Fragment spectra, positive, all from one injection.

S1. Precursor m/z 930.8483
102.128/999
184.073/56
199.807/45
202.066/59
209.028/40
302.897/42
396.781/43
682.687/40 [C47H88NO+]
Interpretation: Composition C59H112NO6+; not identified further. RT 694 s. CE 23.

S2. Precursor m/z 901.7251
599.501/11 [C37H68NaO4+]
601.517/8 [C37H70NaO4+]
602.524/7
604.535/5
619.471/12
621.484/47 [C39H66NaO4+]
623.500/9 [C39H68NaO4+]
901.725/999 [C57H98NaO6+ (precursor)]
Interpretation: Likely formula C57H98O6 ([M+Na]+, ion C57H98NaO6+). RT 696 s. CE 23.

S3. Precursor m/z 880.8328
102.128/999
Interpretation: Composition C55H110NO6+; not identified further. RT 703 s. CE 23.

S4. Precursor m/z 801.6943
523.472/14 [C33H63O4+]
545.454/47 [C33H62NaO4+]
551.503/8 [C35H67O4+]
573.486/29 [C35H66NaO4+]
801.694/999 [C49H94NaO6+ (precursor)]
Interpretation: Likely formula C49H94O6 ([M+Na]+, ion C49H94NaO6+). Likely class: Glycerolipids. RT 704 s. CE 23.

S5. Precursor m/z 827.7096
440.169/5
545.453/17 [C33H62NaO4+]
549.487/12 [C35H65O4+]
571.468/25 [C35H64NaO4+]
573.484/8 [C35H66NaO4+]
599.500/14 [C37H68NaO4+]
698.237/6
827.709/999 [C51H96NaO6+ (precursor)]
Interpretation: Likely formula C51H96O6 ([M+Na]+, ion C51H96NaO6+). RT 708 s. CE 23.

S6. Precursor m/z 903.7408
156.083/6
193.944/6
196.221/6
235.828/6
249.023/6
317.046/7
441.424/6
562.750/6
601.518/8
603.532/10 [C37H72NaO4+]
604.537/8
621.484/18 [C39H66NaO4+]
623.503/29 [C41H67O4+]
903.740/999 [C57H100NaO6+ (precursor)]
Interpretation: Best ion formula, uncertain: C57H100NaO6+. RT 716 s. CE 23.

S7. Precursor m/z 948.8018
102.128/100
121.101/92 [C9H13+]
175.026/53
265.253/71 [C18H33O+]
310.264/47
320.105/46
339.290/114 [C21H39O3+]
522.332/47
528.500/46
557.719/45
603.534/999 [C39H71O4+]
604.540/60
625.521/62 [C41H69O4+]
649.518/467 [C43H69O4+]
715.293/49
880.745/304
931.790/56
Interpretation: Composition C61H106NO6+; not identified further. RT 722 s. CE 23.

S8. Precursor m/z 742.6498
96.911/788
331.945/753
369.352/957 [C27H45+]
581.060/819
650.322/824
653.353/999
686.668/745
Interpretation: CE 24:6, C51H80O2, [M+NH4]+; cholesteryl ester by its class-specific fragments. RT 728 s. CE 23.

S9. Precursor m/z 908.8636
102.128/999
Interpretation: Composition C57H114NO6+; not identified further. RT 728 s. CE 23.

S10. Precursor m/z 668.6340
74.059/233
125.060/200 [C7H9O2+]
202.066/405
331.404/212
369.353/999 [C27H45+]
590.600/212
626.587/235 [C42H76NO2+]
644.595/317
Interpretation: Composition C45H82NO2+; not identified further. RT 738 s. CE 23.

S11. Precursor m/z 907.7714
355.070/6
429.088/6
603.534/17 [C39H71O4+]
625.516/54 [C39H70NaO4+]
907.772/999 [C57H104NaO6+ (precursor)]
Interpretation: Best ion formula, uncertain: C57H104NaO6+. RT 744 s. CE 23.

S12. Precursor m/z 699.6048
102.128/7
295.103/7
331.261/145 [C20H36NaO2+]
699.604/999 [C47H80NaO2+ (precursor)]
Interpretation: [M+Na]+ of CE 20:2, C47H80O2. RT 748 s. CE 23.

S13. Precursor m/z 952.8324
102.128/117
118.074/115
133.085/106
157.972/94 [C4NO6+]
213.219/100
247.024/97 [C12H7O6+]
313.253/132 [C22H33O+]
351.651/86
477.371/95
516.966/120
574.728/108
601.527/120
605.550/999 [C39H73O4+]
625.515/125
629.546/140
631.566/112 [C41H75O4+]
651.534/749 [C43H71O4+]
653.549/733 [C43H73O4+]
665.541/113
679.565/143 [C45H75O4+]
854.388/117
Interpretation: Composition C61H110NO6+; not identified further. Likely class: Glycerolipids. RT 750 s. CE 23.

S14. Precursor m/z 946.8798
102.128/229
131.989/135
197.768/126
350.256/150
364.119/130
372.191/170
382.412/139
514.922/136
549.487/302 [C35H65O4+]
563.502/220 [C36H67O4+]
577.517/321
586.714/164
605.551/166 [C39H73O4+]
630.700/163
645.580/348 [C42H77O4+]
647.596/999 [C42H79O4+]
661.616/208
673.614/568 [C44H81O4+]
687.628/215 [C45H83O4+]
850.768/149
906.833/132
Interpretation: Composition C60H116NO6+; not identified further. Likely class: Glycerolipids. RT 801 s. CE 23.

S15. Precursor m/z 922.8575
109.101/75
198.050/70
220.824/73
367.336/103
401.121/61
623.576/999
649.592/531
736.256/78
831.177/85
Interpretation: No annotation. RT 821 s. CE 23.

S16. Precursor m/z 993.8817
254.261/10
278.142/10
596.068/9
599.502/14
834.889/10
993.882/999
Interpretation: Best ion formula, uncertain: C63H118NaO6+. RT 833 s. CE 23.

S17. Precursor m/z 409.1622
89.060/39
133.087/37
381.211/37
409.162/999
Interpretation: Composition C22H26NaO6+; not identified further. This ion alone may not settle the call. RT 839 s. CE 23.

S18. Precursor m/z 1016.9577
110.015/46
137.146/41
338.946/42
577.518/323 [C37H69O4+]
578.492/45
603.536/118 [C39H71O4+]
605.549/539 [C39H73O4+]
633.579/54
687.628/49 [C45H83O4+]
689.644/174 [C45H85O4+]
715.658/418 [C47H87O4+]
717.674/999 [C47H89O4+]
743.690/366 [C49H91O4+]
745.703/47
771.323/46
Interpretation: triacylglycerol; TG 62:2; C65H122O6; [M+NH4]+. RT 854 s. CE 23.

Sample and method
Organism or sample type: Homo sapiens
Acquired on: Thermo Orbitrap Exploris 240
Sample metadata: material: cultured fibroblast cells; time: 48 hours post infection; strain: HFF-hTERT fibroblasts; treatment: HCMV infection (TB40/E-GFP)
Data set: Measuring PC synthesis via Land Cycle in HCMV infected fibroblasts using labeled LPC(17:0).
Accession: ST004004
